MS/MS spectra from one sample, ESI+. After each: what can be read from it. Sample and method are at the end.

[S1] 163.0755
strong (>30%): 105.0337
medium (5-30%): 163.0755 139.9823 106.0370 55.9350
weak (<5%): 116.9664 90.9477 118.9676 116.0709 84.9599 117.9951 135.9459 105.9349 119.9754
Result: Ion formula C10H11O2+; adduct and structure open. Retention 0.0 min.
Ranked candidates: CC(C)C(=O)c1ccc(O)c(O)c1 as [M+H-H2O]+ (30%) | Allyl benzoate, C=CCOC(=O)c1ccccc1 as [M+H]+ (10%) | Benzoylacetone, CC(=O)CC(=O)c1ccccc1 as [M+H]+ (6%) | other (54%)
Assigned peaks: m/z 105.0337 C7H5O+ (C3H6O lost) | m/z 163.0755 C10H11O2+ precursor

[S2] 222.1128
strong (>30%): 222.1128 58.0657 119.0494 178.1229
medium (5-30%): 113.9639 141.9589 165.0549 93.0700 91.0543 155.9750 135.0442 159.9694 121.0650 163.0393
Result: Ion formula C12H16NO3+; adduct and structure open. Retention 0.1 min.
Assigned peaks: m/z 58.0657 C3H8N+ | m/z 91.0543 C7H7+ | m/z 93.0700 C7H9+ | m/z 119.0494 C8H7O+ | m/z 121.0650 C8H9O+ | m/z 135.0442 C8H7O2+ (C4H9NO lost) | m/z 163.0393 C9H7O3+ (C3H9N lost) | m/z 165.0549 C9H9O3+ (C3H7N lost) | m/z 178.1229 C11H16NO+ (CO2 lost) | m/z 222.1128 C12H16NO3+ precursor

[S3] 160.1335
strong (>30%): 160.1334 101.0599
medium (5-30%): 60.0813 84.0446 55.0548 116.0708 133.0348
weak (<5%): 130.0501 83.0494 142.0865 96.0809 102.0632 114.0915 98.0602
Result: Ion formula C8H18NO2+; adduct and structure open. Retention 0.3 min.
Assigned peaks: m/z 55.0548 C4H7+ | m/z 60.0813 C3H10N+ | m/z 83.0494 C5H7O+ (C3H11NO lost) | m/z 84.0446 C4H6NO+ (C4H12O lost) | m/z 96.0809 C6H10N+ (C2H8O2 lost) | m/z 101.0599 C5H9O2+ (C3H9N lost) | m/z 114.0915 C6H12NO+ (C2H6O lost) | m/z 116.0708 C5H10NO2+ (C3H8 lost) | m/z 160.1334 C8H18NO2+ precursor

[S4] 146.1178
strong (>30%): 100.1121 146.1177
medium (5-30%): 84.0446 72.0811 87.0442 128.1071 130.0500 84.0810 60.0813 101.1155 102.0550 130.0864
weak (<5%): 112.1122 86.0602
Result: Ion formula C7H16NO2+; adduct and structure open. Retention 0.3 min.
Assigned peaks: m/z 60.0813 C3H10N+ (C4H6O2 lost) | m/z 72.0811 C4H10N+ (C3H6O2 lost) | m/z 84.0446 C4H6NO+ (C3H10O lost) | m/z 84.0810 C5H10N+ (C2H6O2 lost) | m/z 87.0442 C4H7O2+ (C3H9N lost) | m/z 100.1121 C6H14N+ (CH2O2 lost) | m/z 102.0550 C4H8NO2+ (C3H8 lost) | m/z 128.1071 C7H14NO+ (H2O lost) | m/z 130.0864 C6H12NO2+ (CH4 lost) | m/z 146.1177 C7H16NO2+ precursor

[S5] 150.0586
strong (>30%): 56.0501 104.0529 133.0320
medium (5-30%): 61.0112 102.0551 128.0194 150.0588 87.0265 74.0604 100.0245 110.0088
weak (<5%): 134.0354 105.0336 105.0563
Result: [M+H]+ of Methionine (C5H11NO2S); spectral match. CSCCC(N)C(=O)O. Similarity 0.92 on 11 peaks. Retention 0.3 min.
Assigned peaks: m/z 56.0501 C3H6N+ (C2H6O2S lost) | m/z 61.0112 C2H5S+ (C3H7NO2 lost) | m/z 74.0604 C3H8NO+ (C2H4OS lost) | m/z 87.0265 C4H7S+ (CH5NO2 lost) | m/z 102.0551 C4H8NO2+ (CH4S lost) | m/z 104.0529 C4H10NS+ (CH2O2 lost) | m/z 133.0320 C5H9O2S+ (NH3 lost) | m/z 150.0588 C5H12NO2S+ precursor

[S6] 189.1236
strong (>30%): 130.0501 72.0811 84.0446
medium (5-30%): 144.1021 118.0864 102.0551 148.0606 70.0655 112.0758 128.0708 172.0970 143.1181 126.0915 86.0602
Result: C8H17N2O3+; most likely C8H16N2O3 as [M+H]+. No structure assigned. Class: Carboxylic acids and derivatives. Retention 0.3 min.
Ranked candidates for C8H16N2O3 [M+H]+: Ala-Val, CC(N)C(=O)NC(C(=O)O)C(C)C (15%) | 2-(3-aminopropanoylamino)-3-methylbutanoic acid, CC(C)C(NC(=O)CCN)C(=O)O (4%) | other (81%)
Assigned peaks: m/z 70.0655 C4H8N+ | m/z 72.0811 C4H10N+ | m/z 84.0446 C4H6NO+ | m/z 86.0602 C4H8NO+ | m/z 102.0551 C4H8NO2+ (C4H9NO lost) | m/z 112.0758 C6H10NO+ (C2H7NO2 lost) | m/z 118.0864 C5H12NO2+ (C3H5NO lost) | m/z 126.0915 C7H12NO+ (CH5NO2 lost) | m/z 128.0708 C6H10NO2+ (C2H7NO lost) | m/z 130.0501 C5H8NO3+ (C3H9N lost) | m/z 143.1181 C7H15N2O+ (CH2O2 lost) | m/z 144.1021 C7H14NO2+ (CH3NO lost) | m/z 172.0970 C8H14NO3+ (NH3 lost)

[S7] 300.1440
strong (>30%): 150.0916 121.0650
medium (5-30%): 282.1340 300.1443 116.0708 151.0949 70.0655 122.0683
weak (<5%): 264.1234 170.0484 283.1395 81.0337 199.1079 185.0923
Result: C14H22NO6+; most likely C14H21NO6 as [M+H]+. No structure assigned. Retention 0.4 min.
Ranked candidates for C14H21NO6 [M+H]+: OCC1OC(O)(CNCCc2ccc(O)cc2)C(O)C1O (in silico) (7%) | O=C(CNCCc1ccc(O)cc1)C(O)C(O)C(O)CO (in silico) (7%) | other (86%)
Assigned peaks: m/z 70.0655 C4H8N+ | m/z 116.0708 C5H10NO2+ | m/z 121.0650 C8H9O+ | m/z 150.0916 C9H12NO+ | m/z 282.1340 C14H20NO5+ (H2O lost) | m/z 300.1443 C14H22NO6+ precursor

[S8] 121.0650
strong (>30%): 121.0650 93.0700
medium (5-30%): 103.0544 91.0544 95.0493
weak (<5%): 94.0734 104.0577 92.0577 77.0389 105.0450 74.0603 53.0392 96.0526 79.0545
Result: Ion formula C8H9O+; adduct and structure open. Retention 0.4 min.
Assigned peaks: m/z 91.0544 C7H7+ (CH2O lost) | m/z 93.0700 C7H9+ (CO lost) | m/z 95.0493 C6H7O+ (C2H2 lost) | m/z 103.0544 C8H7+ (H2O lost) | m/z 121.0650 C8H9O+ precursor

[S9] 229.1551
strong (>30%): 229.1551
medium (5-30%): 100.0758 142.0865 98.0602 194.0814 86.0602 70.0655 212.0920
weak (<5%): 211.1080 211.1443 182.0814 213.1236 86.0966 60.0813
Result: Tentative composition C11H21N2O3+. Retention 0.4 min.
Assigned peaks: m/z 60.0813 C3H10N+ | m/z 70.0655 C4H8N+ | m/z 86.0602 C4H8NO+ | m/z 86.0966 C5H12N+ | m/z 98.0602 C5H8NO+ | m/z 100.0758 C5H10NO+ | m/z 142.0865 C7H12NO2+ (C4H9NO lost) | m/z 211.1443 C11H19N2O2+ (H2O lost) | m/z 213.1236 C10H17N2O3+ (CH4 lost) | m/z 229.1551 C11H21N2O3+ precursor

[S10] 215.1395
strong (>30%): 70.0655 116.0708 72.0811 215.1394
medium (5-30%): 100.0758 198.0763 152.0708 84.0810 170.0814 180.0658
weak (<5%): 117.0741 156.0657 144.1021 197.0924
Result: Tentative: Valylproline (C10H18N2O3, [M+H]+), CC(C)C(N)C(=O)N1CCCC1C(=O)O, or a close isomer. (Carboxylic acids and derivatives). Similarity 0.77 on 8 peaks. Retention 0.4 min.
Assigned peaks: m/z 70.0655 C4H8N+ | m/z 72.0811 C4H10N+ | m/z 84.0810 C5H10N+ | m/z 116.0708 C5H10NO2+ (C5H9NO lost) | m/z 170.0814 C8H12NO3+ (C2H7N lost) | m/z 215.1394 C10H19N2O3+ precursor

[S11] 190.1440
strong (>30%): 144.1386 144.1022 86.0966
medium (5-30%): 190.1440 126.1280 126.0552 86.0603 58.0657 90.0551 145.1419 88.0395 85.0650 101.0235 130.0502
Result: C9H20NO3+; most likely C9H19NO3 as [M+H]+. No structure assigned. Class: Carboxylic acids and derivatives. Retention 0.4 min.
Ranked candidates for C9H19NO3 [M+H]+: CCC(C)C(NC(C)CO)C(=O)O (10%) | other (90%)
Assigned peaks: m/z 58.0657 C3H8N+ | m/z 85.0650 C5H9O+ | m/z 86.0603 C4H8NO+ | m/z 86.0966 C5H12N+ | m/z 88.0395 C3H6NO2+ | m/z 90.0551 C3H8NO2+ | m/z 101.0235 C4H5O3+ (C5H15N lost) | m/z 126.1280 C8H16N+ (CH2O2 + H2O lost) | m/z 144.1022 C7H14NO2+ (C2H6O lost) | m/z 144.1386 C8H18NO+ (CH2O2 lost) | m/z 190.1440 C9H20NO3+ precursor

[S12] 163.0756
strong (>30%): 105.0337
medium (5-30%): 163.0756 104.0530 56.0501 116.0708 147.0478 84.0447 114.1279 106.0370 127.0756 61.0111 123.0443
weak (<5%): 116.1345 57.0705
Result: Ion formula C10H11O2+; adduct and structure open. Retention 0.4 min.
Ranked candidates: Benzoylacetone, CC(=O)CC(=O)c1ccccc1 as [M+H]+ (18%) | Allyl benzoate, C=CCOC(=O)c1ccccc1 as [M+H]+ (8%) | 2-hydroxypropyl benzoate, CC(O)COC(=O)c1ccccc1 as [M+H-H2O]+ (4%) | other (70%)
Assigned peaks: m/z 105.0337 C7H5O+ (C3H6O lost) | m/z 123.0443 C7H7O2+ (C3H4 lost) | m/z 163.0756 C10H11O2+ precursor

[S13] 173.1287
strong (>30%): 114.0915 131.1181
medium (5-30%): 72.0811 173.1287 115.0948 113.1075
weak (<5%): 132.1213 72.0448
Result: [M+H]+ of N-(4-acetamidobutyl)acetamide (C8H16N2O2); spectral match. CC(=O)NCCCCNC(C)=O A positional isomer or stereoisomer could give the same spectrum. (Organic acids and derivatives > Carboxylic acids and derivatives). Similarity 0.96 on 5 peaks. Retention 0.5 min.
Assigned peaks: m/z 72.0448 C3H6NO+ | m/z 72.0811 C4H10N+ | m/z 113.1075 C6H13N2+ (C2H4O2 lost) | m/z 114.0915 C6H12NO+ from *CCCCNC(C)=O | m/z 131.1181 C6H15N2O+ (C2H2O lost) | m/z 173.1287 C8H17N2O2+ precursor

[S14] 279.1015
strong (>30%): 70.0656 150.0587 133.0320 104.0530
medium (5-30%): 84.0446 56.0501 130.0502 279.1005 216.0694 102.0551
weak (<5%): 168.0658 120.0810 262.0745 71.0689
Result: gamma-Glutamylmethionine, CSCCC(NC(=O)CCC(N)C(=O)O)C(=O)O; C10H18N2O5S, [M+H]+. No standard was run. Class: Carboxylic acids and derivatives. Retention 0.5 min.
Ranked candidates for C10H18N2O5S [M+H]+: gamma-Glutamylmethionine, CSCCC(NC(=O)CCC(N)C(=O)O)C(=O)O (95%) | other (5%)
Assigned peaks: m/z 56.0501 C3H6N+ | m/z 70.0656 C4H8N+ | m/z 84.0446 C4H6NO+ | m/z 102.0551 C4H8NO2+ from *CCC(N)C(=O)O | m/z 104.0530 C4H10NS+ | m/z 120.0810 C8H10N+ | m/z 130.0502 C5H8NO3+ from *C(=O)CCC(N)C(=O)O | m/z 133.0320 C5H9O2S+ from *C(CCSC)C(=O)O | m/z 150.0587 C5H12NO2S+ from *NC(CCSC)C(=O)O | m/z 168.0658 C8H10NO3+ | m/z 216.0694 C9H14NO3S+ (CH5NO2 lost) | m/z 262.0745 C10H16NO5S+ (NH3 lost) | m/z 279.1005 C10H19N2O5S+ precursor

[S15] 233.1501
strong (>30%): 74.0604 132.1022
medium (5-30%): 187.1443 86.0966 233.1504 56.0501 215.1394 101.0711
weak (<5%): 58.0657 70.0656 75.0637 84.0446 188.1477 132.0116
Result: Ion formula C10H21N2O4+; adduct and structure open. Class: Carboxylic acids and derivatives. Retention 0.5 min.
Assigned peaks: m/z 56.0501 C3H6N+ | m/z 74.0604 C3H8NO+ | m/z 86.0966 C5H12N+ | m/z 101.0711 C4H9N2O+ | m/z 132.1022 C6H14NO2+ | m/z 187.1443 C9H19N2O2+ (CH2O2 lost) | m/z 215.1394 C10H19N2O3+ (H2O lost) | m/z 233.1504 C10H21N2O4+ precursor

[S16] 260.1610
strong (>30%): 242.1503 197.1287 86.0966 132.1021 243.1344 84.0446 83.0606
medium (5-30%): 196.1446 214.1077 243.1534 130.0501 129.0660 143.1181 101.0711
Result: C11H22N3O4+; most likely C11H21N3O4 as [M+H]+. No structure assigned. Retention 0.6 min.
Ranked candidates for C11H21N3O4 [M+H]+: Gln-Ile, CCC(C)C(NC(=O)C(N)CCC(N)=O)C(=O)O (10%) | Gln-Leu, CC(C)CC(NC(=O)C(N)CCC(N)=O)C(=O)O (6%) | other (84%)
Assigned peaks: m/z 83.0606 C4H7N2+ | m/z 84.0446 C4H6NO+ | m/z 86.0966 C5H12N+ | m/z 101.0711 C4H9N2O+ | m/z 129.0660 C5H9N2O2+ | m/z 130.0501 C5H8NO3+ | m/z 132.1021 C6H14NO2+ | m/z 143.1181 C7H15N2O+ | m/z 196.1446 C10H18N3O+ (CH2O2 + H2O lost) | m/z 197.1287 C10H17N2O2+ (CH5NO2 lost) | m/z 214.1077 C10H16NO4+ (CH6N2 lost) | m/z 242.1503 C11H20N3O3+ (H2O lost) | m/z 243.1344 C11H19N2O4+ (NH3 lost)

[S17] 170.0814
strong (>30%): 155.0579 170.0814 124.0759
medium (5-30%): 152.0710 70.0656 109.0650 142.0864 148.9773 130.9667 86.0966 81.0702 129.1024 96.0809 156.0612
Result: Ion formula C8H12NO3+; adduct and structure open. Retention 0.6 min.
Assigned peaks: m/z 70.0656 C4H8N+ | m/z 81.0702 C6H9+ (C2H3NO3 lost) | m/z 86.0966 C5H12N+ (C3O3 lost) | m/z 96.0809 C6H10N+ (C2H2O3 lost) | m/z 109.0650 C7H9O+ (CH3NO2 lost) | m/z 124.0759 C7H10NO+ (CH2O2 lost) | m/z 142.0864 C7H12NO2+ (CO lost) | m/z 152.0710 C8H10NO2+ (H2O lost) | m/z 155.0579 C7H9NO3+• | m/z 170.0814 C8H12NO3+ precursor

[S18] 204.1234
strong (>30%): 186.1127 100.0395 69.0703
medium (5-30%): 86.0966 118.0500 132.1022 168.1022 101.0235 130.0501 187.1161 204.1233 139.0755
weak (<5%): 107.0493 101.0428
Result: Ion formula C9H18NO4+; adduct and structure open. Retention 0.6 min.
Assigned peaks: m/z 69.0703 C5H9+ | m/z 86.0966 C5H12N+ | m/z 100.0395 C4H6NO2+ | m/z 101.0235 C4H5O3+ | m/z 107.0493 C7H7O+ (C2H11NO3 lost) | m/z 118.0500 C4H8NO3+ (C5H10O lost) | m/z 130.0501 C5H8NO3+ (C4H10O lost) | m/z 132.1022 C6H14NO2+ (C3H4O2 lost) | m/z 139.0755 C8H11O2+ (CH7NO2 lost) | m/z 168.1022 C9H14NO2+ (2 H2O lost) | m/z 186.1127 C9H16NO3+ (H2O lost) | m/z 204.1233 C9H18NO4+ precursor

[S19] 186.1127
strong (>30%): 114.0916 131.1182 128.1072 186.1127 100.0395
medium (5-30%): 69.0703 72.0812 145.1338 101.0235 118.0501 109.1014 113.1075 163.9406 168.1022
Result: Ion formula C9H16NO3+; adduct and structure open. Retention 0.6 min.
Assigned peaks: m/z 69.0703 C5H9+ | m/z 72.0812 C4H10N+ | m/z 100.0395 C4H6NO2+ (C5H10O lost) | m/z 101.0235 C4H5O3+ (C5H11N lost) | m/z 109.1014 C8H13+ (CH3NO3 lost) | m/z 114.0916 C6H12NO+ (C3H4O2 lost) | m/z 118.0501 C4H8NO3+ (C5H8 lost) | m/z 128.1072 C7H14NO+ (C2H2O2 lost) | m/z 168.1022 C9H14NO2+ (H2O lost) | m/z 186.1127 C9H16NO3+ precursor

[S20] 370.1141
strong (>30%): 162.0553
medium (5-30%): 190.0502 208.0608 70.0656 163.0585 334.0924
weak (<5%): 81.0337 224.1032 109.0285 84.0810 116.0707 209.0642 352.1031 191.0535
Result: C16H20NO9+; most likely C16H19NO9 as [M+H]+. No structure assigned. Retention 0.7 min.
Assigned peaks: m/z 70.0656 C4H8N+ | m/z 81.0337 C5H5O+ | m/z 162.0553 C9H8NO2+ | m/z 190.0502 C10H8NO3+ | m/z 208.0608 C10H10NO4+ | m/z 334.0924 C16H16NO7+ (2 H2O lost)

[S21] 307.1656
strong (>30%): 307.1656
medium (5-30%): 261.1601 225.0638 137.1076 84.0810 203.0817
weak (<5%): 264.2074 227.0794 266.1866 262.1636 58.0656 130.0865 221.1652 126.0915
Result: Ion formula C16H23N2O4+; adduct and structure open. Retention 0.7 min.
Assigned peaks: m/z 58.0656 C3H8N+ | m/z 84.0810 C5H10N+ | m/z 126.0915 C7H12NO+ | m/z 130.0865 C6H12NO2+ | m/z 137.1076 C8H13N2+ | m/z 203.0817 C11H11N2O2+ | m/z 221.1652 C13H21N2O+ (C3H2O3 lost) | m/z 261.1601 C15H21N2O2+ (CH2O2 lost) | m/z 307.1656 C16H23N2O4+ precursor

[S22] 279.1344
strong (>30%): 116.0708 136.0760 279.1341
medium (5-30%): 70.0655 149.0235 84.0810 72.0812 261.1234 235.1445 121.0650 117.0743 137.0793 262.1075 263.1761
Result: Level 3: C14H18N2O4 | [M+H]+ | tyrosyl-proline or isomer | NC(Cc1ccc(O)cc1)C(=O)N1CCCC1C(=O)O. Retention 0.7 min.
Assigned peaks: m/z 70.0655 C4H8N+ | m/z 72.0812 C4H10N+ | m/z 84.0810 C5H10N+ | m/z 116.0708 C5H10NO2+ | m/z 121.0650 C8H9O+ | m/z 136.0760 C8H10NO+ | m/z 149.0235 C8H5O3+ | m/z 262.1075 C14H16NO4+ (NH3 lost) | m/z 279.1341 C14H19N2O4+ precursor

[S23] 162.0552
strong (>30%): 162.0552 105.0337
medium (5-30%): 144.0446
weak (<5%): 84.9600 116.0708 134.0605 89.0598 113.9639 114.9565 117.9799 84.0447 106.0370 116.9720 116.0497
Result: Ion formula C9H8NO2+; adduct and structure open. Retention 0.7 min.
Ranked candidates for C9H9NO3 [M+H-H2O]+: Hippuric acid, O=C(O)CNC(=O)c1ccccc1 (30%) | other (70%)
Assigned peaks: m/z 105.0337 C7H5O+ (C2H3NO lost) | m/z 134.0605 C8H8NO+ (CO lost) | m/z 144.0446 C9H6NO+ (H2O lost) | m/z 162.0552 C9H8NO2+ precursor

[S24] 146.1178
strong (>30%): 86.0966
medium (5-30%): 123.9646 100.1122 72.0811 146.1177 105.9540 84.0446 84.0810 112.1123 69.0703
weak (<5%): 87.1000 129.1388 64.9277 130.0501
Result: Ion formula C7H16NO2+; adduct and structure open. Retention 0.7 min.
Assigned peaks: m/z 69.0703 C5H9+ (C2H7NO2 lost) | m/z 72.0811 C4H10N+ (C3H6O2 lost) | m/z 84.0446 C4H6NO+ (C3H10O lost) | m/z 84.0810 C5H10N+ (C2H6O2 lost) | m/z 86.0966 C5H12N+ (C2H4O2 lost) | m/z 100.1122 C6H14N+ (CH2O2 lost) | m/z 146.1177 C7H16NO2+ precursor

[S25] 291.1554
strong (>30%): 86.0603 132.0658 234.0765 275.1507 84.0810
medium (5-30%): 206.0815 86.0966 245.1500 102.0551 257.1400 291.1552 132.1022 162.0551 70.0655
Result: C12H23N2O6+; most likely C12H22N2O6 as [M+H]+. No structure assigned. Retention 0.8 min.
Assigned peaks: m/z 70.0655 C4H8N+ | m/z 84.0810 C5H10N+ | m/z 86.0603 C4H8NO+ | m/z 86.0966 C5H12N+ | m/z 102.0551 C4H8NO2+ | m/z 132.0658 C5H10NO3+ | m/z 132.1022 C6H14NO2+ | m/z 162.0551 C9H8NO2+ | m/z 206.0815 C11H12NO3+ (CH11NO3 lost) | m/z 245.1500 C11H21N2O4+ (CH2O2 lost) | m/z 291.1552 C12H23N2O6+ precursor

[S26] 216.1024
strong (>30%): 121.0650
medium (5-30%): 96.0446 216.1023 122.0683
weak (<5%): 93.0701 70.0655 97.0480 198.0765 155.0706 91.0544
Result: C13H14NO2+; most likely C13H13NO2 as [M+H]+. No structure assigned. Retention 0.8 min.
Assigned peaks: m/z 96.0446 C5H6NO+ | m/z 121.0650 C8H9O+ (C5H5NO lost) | m/z 216.1023 C13H14NO2+ precursor

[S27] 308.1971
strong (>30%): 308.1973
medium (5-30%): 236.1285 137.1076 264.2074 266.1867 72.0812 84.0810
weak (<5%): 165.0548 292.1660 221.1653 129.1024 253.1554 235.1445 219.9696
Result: C16H26N3O3+; most likely C16H25N3O3 as [M+H]+. No structure assigned. Retention 0.8 min.
Assigned peaks: m/z 72.0812 C4H10N+ | m/z 84.0810 C5H10N+ | m/z 129.1024 C6H13N2O+ | m/z 137.1076 C8H13N2+ | m/z 165.0548 C9H9O3+ | m/z 221.1653 C13H21N2O+ (C3H5NO2 lost) | m/z 235.1445 C13H19N2O2+ (C3H7NO lost) | m/z 236.1285 C13H18NO3+ (C3H8N2 lost) | m/z 253.1554 C13H21N2O3+ (C3H5N lost) | m/z 264.2074 C15H26N3O+ (CO2 lost) | m/z 266.1867 C14H24N3O2+ (C2H2O lost) | m/z 292.1660 C15H22N3O3+ (CH4 lost) | m/z 308.1973 C16H26N3O3+ precursor

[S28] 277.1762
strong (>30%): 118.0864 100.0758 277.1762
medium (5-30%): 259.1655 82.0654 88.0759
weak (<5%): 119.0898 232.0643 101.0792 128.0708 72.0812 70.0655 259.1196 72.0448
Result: C12H25N2O5+; most likely C12H24N2O5 as [M+H]+. No structure assigned. Class: Carboxylic acids and derivatives. Retention 0.8 min.
Assigned peaks: m/z 82.0654 C5H8N+ | m/z 88.0759 C4H10NO+ | m/z 100.0758 C5H10NO+ | m/z 118.0864 C5H12NO2+ | m/z 259.1655 C12H23N2O4+ (H2O lost) | m/z 277.1762 C12H25N2O5+ precursor

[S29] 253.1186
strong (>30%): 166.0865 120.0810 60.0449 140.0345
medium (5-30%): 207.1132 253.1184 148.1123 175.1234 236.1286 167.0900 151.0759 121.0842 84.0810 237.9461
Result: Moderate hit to Ser-phe, NC(CO)C(=O)NC(Cc1ccccc1)C(=O)O; C12H16N2O4 as [M+H]+. The formula is firmer than the structure. (Carboxylic acids and derivatives). Retention 0.8 min.
Assigned peaks: m/z 60.0449 C2H6NO+ | m/z 84.0810 C5H10N+ | m/z 120.0810 C8H10N+ | m/z 166.0865 C9H12NO2+ (C3H5NO2 lost) | m/z 207.1132 C11H15N2O2+ (CH2O2 lost) | m/z 253.1184 C12H17N2O4+ precursor

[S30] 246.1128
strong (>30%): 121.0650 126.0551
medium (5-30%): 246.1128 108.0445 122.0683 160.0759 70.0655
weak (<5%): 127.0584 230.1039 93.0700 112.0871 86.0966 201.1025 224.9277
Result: Tentative composition C14H16NO3+. Retention 0.9 min.
Assigned peaks: m/z 70.0655 C4H8N+ | m/z 108.0445 C6H6NO+ | m/z 121.0650 C8H9O+ | m/z 126.0551 C6H8NO2+ | m/z 160.0759 C10H10NO+ (C4H6O2 lost) | m/z 246.1128 C14H16NO3+ precursor

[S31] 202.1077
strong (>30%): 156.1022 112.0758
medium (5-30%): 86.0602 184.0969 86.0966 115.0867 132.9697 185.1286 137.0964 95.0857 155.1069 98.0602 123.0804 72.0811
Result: Ion formula C9H16NO4+; adduct and structure open. Class: Carboxylic acids and derivatives. Retention 0.9 min.
Assigned peaks: m/z 72.0811 C4H10N+ | m/z 86.0602 C4H8NO+ | m/z 86.0966 C5H12N+ | m/z 95.0857 C7H11+ | m/z 98.0602 C5H8NO+ | m/z 112.0758 C6H10NO+ (C3H6O3 lost) | m/z 123.0804 C8H11O+ (CH5NO3 lost) | m/z 156.1022 C8H14NO2+ (CH2O2 lost) | m/z 184.0969 C9H14NO3+ (H2O lost)

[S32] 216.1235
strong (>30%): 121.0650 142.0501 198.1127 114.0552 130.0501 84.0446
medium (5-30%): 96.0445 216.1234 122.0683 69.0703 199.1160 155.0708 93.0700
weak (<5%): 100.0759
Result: C10H18NO4+; most likely C10H17NO4 as [M+H]+. No structure assigned. Retention 0.9 min.
Ranked candidates for C10H17NO4 [M+H]+: CC(C)(O)CCN1C(=O)CCC1C(=O)O (42%) | other (58%)
Assigned peaks: m/z 69.0703 C5H9+ | m/z 84.0446 C4H6NO+ | m/z 93.0700 C7H9+ | m/z 96.0445 C5H6NO+ | m/z 100.0759 C5H10NO+ | m/z 114.0552 C5H8NO2+ | m/z 121.0650 C8H9O+ (C2H9NO3 lost) | m/z 130.0501 C5H8NO3+ (C5H10O lost) | m/z 142.0501 C6H8NO3+ (C4H10O lost) | m/z 155.0708 C8H11O3+ (C2H7NO lost) | m/z 198.1127 C10H16NO3+ (H2O lost) | m/z 216.1234 C10H18NO4+ precursor

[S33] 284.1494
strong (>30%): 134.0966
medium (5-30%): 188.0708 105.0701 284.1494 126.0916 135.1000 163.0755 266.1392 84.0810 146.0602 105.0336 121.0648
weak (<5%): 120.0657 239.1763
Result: C14H22NO5+; most likely C14H21NO5 as [M+H]+. No structure assigned. Retention 0.9 min.
Assigned peaks: m/z 84.0810 C5H10N+ | m/z 105.0336 C7H5O+ | m/z 105.0701 C8H9+ | m/z 120.0657 C4H10NO3+ | m/z 121.0648 C8H9O+ | m/z 126.0916 C7H12NO+ | m/z 134.0966 C9H12N+ | m/z 146.0602 C9H8NO+ | m/z 163.0755 C10H11O2+ | m/z 188.0708 C11H10NO2+ (C3H12O3 lost) | m/z 266.1392 C14H20NO4+ (H2O lost) | m/z 284.1494 C14H22NO5+ precursor

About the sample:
Species: Mus musculus
Instrument: Q Exactive
This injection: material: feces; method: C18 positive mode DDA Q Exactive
Dataset: Maternal Infant Mouse Antibiotics
Repository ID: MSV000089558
